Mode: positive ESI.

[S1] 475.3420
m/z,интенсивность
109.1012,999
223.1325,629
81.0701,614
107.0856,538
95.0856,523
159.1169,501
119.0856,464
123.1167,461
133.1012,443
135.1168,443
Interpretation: Ion formula C29H47O5+; adduct and structure open. (p = 0.98). Retention time: 10.0 min.
Peaks:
81.0701 = C6H9+
95.0856 = C7H11+
107.0856 = C8H11+
109.1012 = C8H13+
119.0856 = C9H11+
123.1167 = C9H15+
133.1012 = C10H13+
135.1168 = C10H15+
159.1169 = C12H15+
223.1325 = C13H19O3+

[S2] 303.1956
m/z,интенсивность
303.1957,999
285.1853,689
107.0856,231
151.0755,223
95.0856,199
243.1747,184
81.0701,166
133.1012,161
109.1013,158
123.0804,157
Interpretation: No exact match. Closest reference: 3,8,12,16-tetramethyl-7,18-dioxatricyclo[13.3.0.06,8]octadeca-2,11,15-trien-17-one, CC1=CCCC2(C)OC2CCC(C)=CC2OC(=O)C(C)=C2CC1 ([M+H]+ 317.2111), shifted by -14.0157 (-CH2). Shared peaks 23, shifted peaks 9. Likely C19H26O3, observed as [M+H]+. The link is tentative. Retention time: 9.6 min.
Peaks:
81.0701 = C6H9+
95.0856 = C7H11+
107.0856 = C8H11+
109.1013 = C8H13+
133.1012 = C10H13+
151.0755 = C9H11O2+
243.1747 = C17H23O+ loss of C2H4O2
285.1853 = C19H25O2+ loss of H2O
303.1957 = precursor

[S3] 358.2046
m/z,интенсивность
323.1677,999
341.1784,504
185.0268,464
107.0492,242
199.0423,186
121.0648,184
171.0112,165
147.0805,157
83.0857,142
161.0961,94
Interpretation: Ion formula C18H32NO4S+; adduct and structure open. (p = 0.99). Retention time: 8.9 min.
Peaks:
83.0857 = C6H11+
107.0492 = C7H7O+
121.0648 = C8H9O+
147.0805 = C10H11O+
161.0961 = C11H13O+
171.0112 = C7H7O3S+
185.0268 = C8H9O3S+
199.0423 = C9H11O3S+
323.1677 = C18H27O3S+ loss of H2O + NH3
341.1784 = C18H29O4S+ loss of NH3

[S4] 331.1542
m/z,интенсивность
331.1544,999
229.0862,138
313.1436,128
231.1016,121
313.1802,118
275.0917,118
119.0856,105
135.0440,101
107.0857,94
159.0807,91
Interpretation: Ion formula C19H23O5+; adduct and structure open. (p = 1.00). Retention time: 9.1 min.
Peaks:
107.0857 = C8H11+
119.0856 = C9H11+
135.0440 = C8H7O2+
159.0807 = C11H11O+
229.0862 = C14H13O3+
231.1016 = C14H15O3+
275.0917 = C15H15O5+ loss of C4H8
313.1436 = C19H21O4+ loss of H2O
331.1544 = precursor

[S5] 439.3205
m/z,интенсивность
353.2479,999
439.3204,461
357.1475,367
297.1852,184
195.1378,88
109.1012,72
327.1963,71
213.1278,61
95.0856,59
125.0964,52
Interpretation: Ion formula C29H43O3+; adduct and structure open. (p = 0.97). Retention time: 12.0 min.
Peaks:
95.0856 = C7H11+
109.1012 = C8H13+
125.0964 = C8H13O+
195.1378 = C12H19O2+
213.1278 = C15H17O+
297.1852 = C20H25O2+
327.1963 = C21H27O3+
353.2479 = C24H33O2+ loss of C5H10O
439.3204 = precursor

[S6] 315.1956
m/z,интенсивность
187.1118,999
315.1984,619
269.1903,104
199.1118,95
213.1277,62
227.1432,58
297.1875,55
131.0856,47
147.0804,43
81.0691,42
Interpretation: Tentative: 1,4a-dimethyl-9-oxo-7-propan-2-yl-3,4,10,10a-tetrahydro-2H-phenanthrene-1-carboxylic acid (C20H26O3, [M+H]+), CC(C)c1ccc2c(c1)C(=O)CC1C(C)(C(=O)O)CCCC21C, or a close isomer. Compound class: Lipids and lipid-like molecules / Prenol lipids. Retention time: 10.2 min.
Peaks:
81.0691 = C6H9+
131.0856 = C10H11+
147.0804 = C10H11O+
187.1118 = C13H15O+
199.1118 = C14H15O+
213.1277 = C15H17O+
227.1432 = C16H19O+ loss of C4H8O2
269.1903 = C19H25O+ loss of CH2O2
315.1984 = precursor

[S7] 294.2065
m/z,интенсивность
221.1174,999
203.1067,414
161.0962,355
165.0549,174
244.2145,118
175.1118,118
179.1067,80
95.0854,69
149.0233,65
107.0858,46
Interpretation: Unassigned. Retention time: 10.5 min.

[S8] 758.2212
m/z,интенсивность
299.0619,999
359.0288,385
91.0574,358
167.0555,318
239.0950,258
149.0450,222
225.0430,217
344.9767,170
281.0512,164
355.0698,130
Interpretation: No confident match or formula. Retention time: 12.6 min.

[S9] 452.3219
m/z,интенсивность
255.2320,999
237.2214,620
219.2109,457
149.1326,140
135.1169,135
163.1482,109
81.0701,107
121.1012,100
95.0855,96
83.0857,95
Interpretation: C22H46NO8+; most likely C22H42O8 as [M+NH4]+. No structure assigned. Likely class: Fatty Acyls. (p = 0.99). Retention time: 9.1 min.
Peaks:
81.0701 = C6H9+
83.0857 = C6H11+
95.0855 = C7H11+
135.1169 = C10H15+
149.1326 = C11H17+
163.1482 = C12H19+
219.2109 = C16H27+
237.2214 = C16H29O+
255.2320 = C16H31O2+

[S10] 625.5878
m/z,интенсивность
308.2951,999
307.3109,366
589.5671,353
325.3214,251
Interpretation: Ion formula C38H77N2O4+; adduct and structure open. Likely class: Fatty Acyls. (p = 0.97). Retention time: 12.2 min.
Peaks:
307.3109 = C20H39N2+
308.2951 = C20H38NO+
325.3214 = C20H41N2O+
589.5671 = C38H73N2O2+ loss of 2 H2O

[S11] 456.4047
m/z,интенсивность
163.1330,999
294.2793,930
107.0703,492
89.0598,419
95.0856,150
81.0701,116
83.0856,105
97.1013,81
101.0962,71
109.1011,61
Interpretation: Ion formula probably C27H54NO4+. (p = 0.81). Retention time: 12.0 min.
Peaks:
81.0701 = C6H9+
83.0856 = C6H11+
95.0856 = C7H11+
97.1013 = C7H13+
101.0962 = C6H13O+
107.0703 = C4H11O3+
109.1011 = C8H13+
163.1330 = C8H19O3+
294.2793 = C19H36NO+

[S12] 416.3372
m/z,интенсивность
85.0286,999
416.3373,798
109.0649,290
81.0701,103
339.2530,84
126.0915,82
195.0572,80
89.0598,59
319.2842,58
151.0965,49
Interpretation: Level 3: CAR 16:0;O | C23H45NO5 | [M+H]+. Retention time: 9.0 min.
Peaks:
81.0701 = C6H9+
85.0286 = C4H5O2+
109.0649 = C7H9O+
126.0915 = C7H12NO+
151.0965 = C6H15O4+
319.2842 = C18H39O4+ loss of C5H7NO
339.2530 = C20H35O4+ loss of C3H11NO
416.3373 = precursor

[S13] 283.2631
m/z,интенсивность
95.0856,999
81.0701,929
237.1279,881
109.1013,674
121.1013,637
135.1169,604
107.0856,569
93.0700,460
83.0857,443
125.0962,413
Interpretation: C18H35O2+; most likely C18H34O2 as [M+H]+. No structure assigned. (p = 0.94). Retention time: 9.9 min.
Peaks:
81.0701 = C6H9+
83.0857 = C6H11+
93.0700 = C7H9+
95.0856 = C7H11+
107.0856 = C8H11+
109.1013 = C8H13+
125.0962 = C8H13O+
135.1169 = C10H15+

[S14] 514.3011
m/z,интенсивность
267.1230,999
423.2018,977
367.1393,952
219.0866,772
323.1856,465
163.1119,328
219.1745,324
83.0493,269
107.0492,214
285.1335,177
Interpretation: C26H44NO9+; most likely C26H40O9 as [M+NH4]+. No structure assigned. Likely class: Benzene and substituted derivatives. (p = 0.97). Retention time: 9.6 min.
Peaks:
83.0493 = C5H7O+
107.0492 = C7H7O+
163.1119 = C11H15O+
219.0866 = C9H15O6+
219.1745 = C15H23O+
267.1230 = C14H19O5+
285.1335 = C14H21O6+
323.1856 = C18H27O5+
Ranked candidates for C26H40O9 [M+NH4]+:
CC(C)(C)c1cc(CCC(=O)OCC(CO)(CO)COC(=O)CCC(=O)O)cc(C(C)(C)C)c1O (in silico): 0.17
not listed: 0.83

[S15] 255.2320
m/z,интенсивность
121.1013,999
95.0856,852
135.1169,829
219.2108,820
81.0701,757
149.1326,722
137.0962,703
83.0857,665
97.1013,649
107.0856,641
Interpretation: Ion formula C16H31O2+; adduct and structure open. Likely class: Fatty Acyls. (p = 1.00) May be an in-source fragment of S9. Retention time: 9.0 min.
Peaks:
81.0701 = C6H9+
83.0857 = C6H11+
95.0856 = C7H11+
97.1013 = C7H13+
107.0856 = C8H11+
135.1169 = C10H15+
137.0962 = C9H13O+
219.2108 = C16H27+ loss of 2 H2O

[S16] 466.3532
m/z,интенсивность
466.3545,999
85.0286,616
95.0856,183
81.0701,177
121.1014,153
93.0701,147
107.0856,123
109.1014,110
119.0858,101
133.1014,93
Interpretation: acylcarnitine; CAR 20:3;O; C27H47NO5; [M+H]+. Retention time: 9.5 min.
Peaks:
81.0701 = C6H9+
85.0286 = C4H5O2+
93.0701 = C7H9+
95.0856 = C7H11+
107.0856 = C8H11+
109.1014 = C8H13+
119.0858 = C9H11+
133.1014 = C10H13+
466.3545 = precursor

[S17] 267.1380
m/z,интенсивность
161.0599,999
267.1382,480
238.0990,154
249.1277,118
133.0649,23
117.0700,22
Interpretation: Ion formula C18H19O2+; adduct and structure open. (p = 0.99). Retention time: 10.5 min.
Peaks:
161.0599 = C10H9O2+
238.0990 = C16H14O2+•
249.1277 = C18H17O+ loss of H2O
267.1382 = precursor

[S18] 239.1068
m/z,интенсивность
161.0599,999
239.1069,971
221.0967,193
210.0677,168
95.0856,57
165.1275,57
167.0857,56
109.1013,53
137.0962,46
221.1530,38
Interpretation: Ion formula C16H15O2+; adduct and structure open. (p = 1.00). Retention time: 10.0 min.
Peaks:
161.0599 = C10H9O2+ loss of C6H6
167.0857 = C13H11+ loss of C3H4O2
210.0677 = C14H10O2+•
221.0967 = C16H13O+ loss of H2O
239.1069 = precursor

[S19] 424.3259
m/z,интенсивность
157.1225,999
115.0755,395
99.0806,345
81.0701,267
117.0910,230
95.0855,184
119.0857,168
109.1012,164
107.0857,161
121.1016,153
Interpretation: C21H46NO7+; most likely C21H42O7 as [M+NH4]+. No structure assigned. Likely class: Organooxygen compounds. (p = 0.95). Retention time: 9.4 min.
Peaks:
81.0701 = C6H9+
95.0855 = C7H11+
99.0806 = C6H11O+
107.0857 = C8H11+
109.1012 = C8H13+
115.0755 = C6H11O2+
117.0910 = C6H13O2+
119.0857 = C9H11+
157.1225 = C9H17O2+
Ranked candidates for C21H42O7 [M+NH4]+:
C=CCOCC(C)OCC(C)OCC(C)OCC(C)OCC(C)OCC(C)O: 0.41
not listed: 0.59

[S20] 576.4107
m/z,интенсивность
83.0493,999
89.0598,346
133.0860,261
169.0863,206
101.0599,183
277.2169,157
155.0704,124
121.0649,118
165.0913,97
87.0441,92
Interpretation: Ion formula probably C30H58NO9+. (p = 0.57). Retention time: 10.5 min.
Peaks:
83.0493 = C5H7O+
87.0441 = C4H7O2+
89.0598 = C4H9O2+
101.0599 = C5H9O2+
121.0649 = C8H9O+
133.0860 = C6H13O3+
155.0704 = C8H11O3+
165.0913 = C10H13O2+
169.0863 = C9H13O3+
277.2169 = C18H29O2+

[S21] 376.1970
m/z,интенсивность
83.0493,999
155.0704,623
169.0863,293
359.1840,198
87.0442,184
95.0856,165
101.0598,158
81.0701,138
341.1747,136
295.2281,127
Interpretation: C17H30NO8+; most likely C17H26O8 as [M+NH4]+. No structure assigned. Likely class: Carboxylic acids and derivatives. (p = 0.97). Retention time: 9.2 min.
Peaks:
81.0701 = C6H9+
83.0493 = C5H7O+
87.0442 = C4H7O2+
95.0856 = C7H11+
101.0598 = C5H9O2+
155.0704 = C8H11O3+
169.0863 = C9H13O3+

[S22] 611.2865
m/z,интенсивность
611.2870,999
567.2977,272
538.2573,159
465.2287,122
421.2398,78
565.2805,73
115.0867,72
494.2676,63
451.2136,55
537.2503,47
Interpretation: C35H39N4O6+; most likely C35H38N4O6 as [M+H]+. No structure assigned. Likely class: Tetrapyrroles and derivatives. (p = 0.98). Retention time: 10.5 min.
Peaks:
115.0867 = C5H11N2O+
421.2398 = C28H29N4+
451.2136 = C28H27N4O2+
465.2287 = C29H29N4O2+
537.2503 = C32H33N4O4+ loss of C3H6O2
538.2573 = C32H34N4O4+•
565.2805 = C34H37N4O4+ loss of CH2O2
567.2977 = C34H39N4O4+ loss of CO2
611.2870 = precursor

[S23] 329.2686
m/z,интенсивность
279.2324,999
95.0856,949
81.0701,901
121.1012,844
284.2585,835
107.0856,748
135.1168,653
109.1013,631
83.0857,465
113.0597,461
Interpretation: C19H37O4+; most likely C19H36O4 as [M+H]+. No structure assigned. (p = 0.84). Retention time: 10.3 min.
Peaks:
81.0701 = C6H9+
83.0857 = C6H11+
95.0856 = C7H11+
107.0856 = C8H11+
109.1013 = C8H13+
113.0597 = C6H9O2+
135.1168 = C10H15+
279.2324 = C18H31O2+ loss of CH6O2

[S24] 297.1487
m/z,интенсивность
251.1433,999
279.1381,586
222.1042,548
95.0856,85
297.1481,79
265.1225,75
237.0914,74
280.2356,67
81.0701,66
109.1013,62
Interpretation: Ion formula C19H21O3+; adduct and structure open. (p = 1.00). Retention time: 10.1 min.
Peaks:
81.0701 = C6H9+
95.0856 = C7H11+
109.1013 = C8H13+
222.1042 = C16H14O+•
237.0914 = C16H13O2+ loss of C3H8O
251.1433 = C18H19O+ loss of CH2O2
265.1225 = C18H17O2+ loss of CH4O
279.1381 = C19H19O2+ loss of H2O
297.1481 = precursor

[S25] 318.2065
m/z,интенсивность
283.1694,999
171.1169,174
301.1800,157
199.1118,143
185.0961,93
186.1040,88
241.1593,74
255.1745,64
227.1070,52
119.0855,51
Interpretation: Ion formula C19H28NO3+; adduct and structure open. (p = 1.00). Retention time: 9.8 min.
Peaks:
119.0855 = C9H11+
171.1169 = C13H15+
185.0961 = C13H13O+
199.1118 = C14H15O+
241.1593 = C17H21O+ loss of C2H7NO2
255.1745 = C18H23O+ loss of CH5NO2
283.1694 = C19H23O2+ loss of H2O + NH3
301.1800 = C19H25O3+ loss of NH3

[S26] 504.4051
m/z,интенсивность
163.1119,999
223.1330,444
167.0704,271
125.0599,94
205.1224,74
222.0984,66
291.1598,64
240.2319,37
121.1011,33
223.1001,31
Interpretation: Ion formula C31H54NO4+; adduct and structure open. (p = 0.97). Retention time: 11.5 min.
Peaks:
125.0599 = C7H9O2+
163.1119 = C11H15O+
167.0704 = C9H11O3+
205.1224 = C13H17O2+
223.1330 = C13H19O3+
291.1598 = C17H23O4+

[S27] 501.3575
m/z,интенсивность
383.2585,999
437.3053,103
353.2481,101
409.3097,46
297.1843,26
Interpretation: Ion formula C31H49O5+; adduct and structure open. (p = 0.95). Retention time: 11.9 min.
Peaks:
353.2481 = C24H33O2+
383.2585 = C25H35O3+
409.3097 = C28H41O2+ loss of C3H8O3
437.3053 = C29H41O3+ loss of C2H8O2

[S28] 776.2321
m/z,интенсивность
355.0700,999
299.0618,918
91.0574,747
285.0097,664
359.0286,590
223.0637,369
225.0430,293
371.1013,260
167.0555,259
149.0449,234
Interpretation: Not annotated. Retention time: 12.9 min.

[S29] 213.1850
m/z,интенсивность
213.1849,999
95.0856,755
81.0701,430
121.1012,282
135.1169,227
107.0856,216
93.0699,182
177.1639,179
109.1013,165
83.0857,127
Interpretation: C13H25O2+; most likely C13H24O2 as [M+H]+. No structure assigned. (p = 0.91). Retention time: 9.6 min.
Peaks:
81.0701 = C6H9+
83.0857 = C6H11+
93.0699 = C7H9+
95.0856 = C7H11+
107.0856 = C8H11+
109.1013 = C8H13+
135.1169 = C10H15+ loss of C3H10O2
177.1639 = C13H21+ loss of 2 H2O
213.1849 = precursor

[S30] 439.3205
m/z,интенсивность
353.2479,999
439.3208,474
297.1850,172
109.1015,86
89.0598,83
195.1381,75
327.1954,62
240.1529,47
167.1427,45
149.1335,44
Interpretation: Ion formula C29H43O3+; adduct and structure open. (p = 0.97). Retention time: 11.3 min.
Peaks:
109.1015 = C8H13+
149.1335 = C11H17+
167.1427 = C11H19O+
195.1381 = C12H19O2+
297.1850 = C20H25O2+
327.1954 = C21H27O3+
353.2479 = C24H33O2+ loss of C5H10O
439.3208 = precursor

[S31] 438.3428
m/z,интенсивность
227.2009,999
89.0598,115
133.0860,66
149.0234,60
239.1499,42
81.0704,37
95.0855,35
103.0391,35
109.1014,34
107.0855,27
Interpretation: C22H48NO7+; most likely C22H44O7 as [M+NH4]+. No structure assigned. (p = 0.98). Retention time: 10.7 min.
Peaks:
89.0598 = C4H9O2+
133.0860 = C6H13O3+
227.2009 = C14H27O2+
239.1499 = C10H23O6+
Ranked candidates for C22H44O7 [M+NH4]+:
CCCCCCCCCCCC(=O)OCCOCCOCCOCCOCCO: 0.44
not listed: 0.56

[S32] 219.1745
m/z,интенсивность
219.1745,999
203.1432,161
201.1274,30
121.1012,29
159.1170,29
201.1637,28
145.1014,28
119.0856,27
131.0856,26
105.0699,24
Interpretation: Ion formula C15H23O+; adduct and structure open. (p = 1.00). Retention time: 9.8 min.
Peaks:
105.0699 = C8H9+
119.0856 = C9H11+
131.0856 = C10H11+ loss of C5H12O
145.1014 = C11H13+ loss of C4H10O
159.1170 = C12H15+ loss of C3H8O
201.1637 = C15H21+ loss of H2O
203.1432 = C14H19O+ loss of CH4
219.1745 = precursor

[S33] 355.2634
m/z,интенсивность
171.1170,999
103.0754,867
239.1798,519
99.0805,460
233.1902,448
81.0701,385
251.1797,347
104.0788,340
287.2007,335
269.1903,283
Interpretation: Ion formula C24H35O2+; adduct and structure open. (p = 1.00). Retention time: 9.9 min.
Peaks:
81.0701 = C6H9+
99.0805 = C6H11O+
103.0754 = C5H11O2+
171.1170 = C13H15+
233.1902 = C16H25O+
239.1798 = C18H23+
251.1797 = C19H23+
269.1903 = C19H25O+ loss of C5H10O
287.2007 = C19H27O2+ loss of C5H8

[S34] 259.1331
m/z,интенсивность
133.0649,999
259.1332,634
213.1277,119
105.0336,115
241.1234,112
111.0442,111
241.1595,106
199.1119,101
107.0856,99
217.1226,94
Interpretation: Ion formula C16H19O3+; adduct and structure open. (p = 0.99). Retention time: 9.3 min.
Peaks:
105.0336 = C7H5O+
107.0856 = C8H11+
111.0442 = C6H7O2+
133.0649 = C9H9O+
199.1119 = C14H15O+ loss of C2H4O2
213.1277 = C15H17O+ loss of CH2O2
217.1226 = C14H17O2+ loss of C2H2O
241.1234 = C16H17O2+ loss of H2O
259.1332 = precursor

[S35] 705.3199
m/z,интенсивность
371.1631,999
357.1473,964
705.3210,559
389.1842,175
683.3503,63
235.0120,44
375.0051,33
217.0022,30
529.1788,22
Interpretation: Formula only (level 4): C37H42F2N6O6, [M+H]+. Retention time: 13.1 min.
Peaks:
235.0120 = C5H4FN4O6+
389.1842 = C16H26FN4O6+
705.3210 = precursor

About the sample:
Source given for the study: environmental samples
Instrument: Q Exactive
Study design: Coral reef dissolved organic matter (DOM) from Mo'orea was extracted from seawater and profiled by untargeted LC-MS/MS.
Setting: coral reef, Mo'orea
Material: seawater DOM (PPL extract)
Method: Q Exactive LC-MS/MS, PPL extract
Project: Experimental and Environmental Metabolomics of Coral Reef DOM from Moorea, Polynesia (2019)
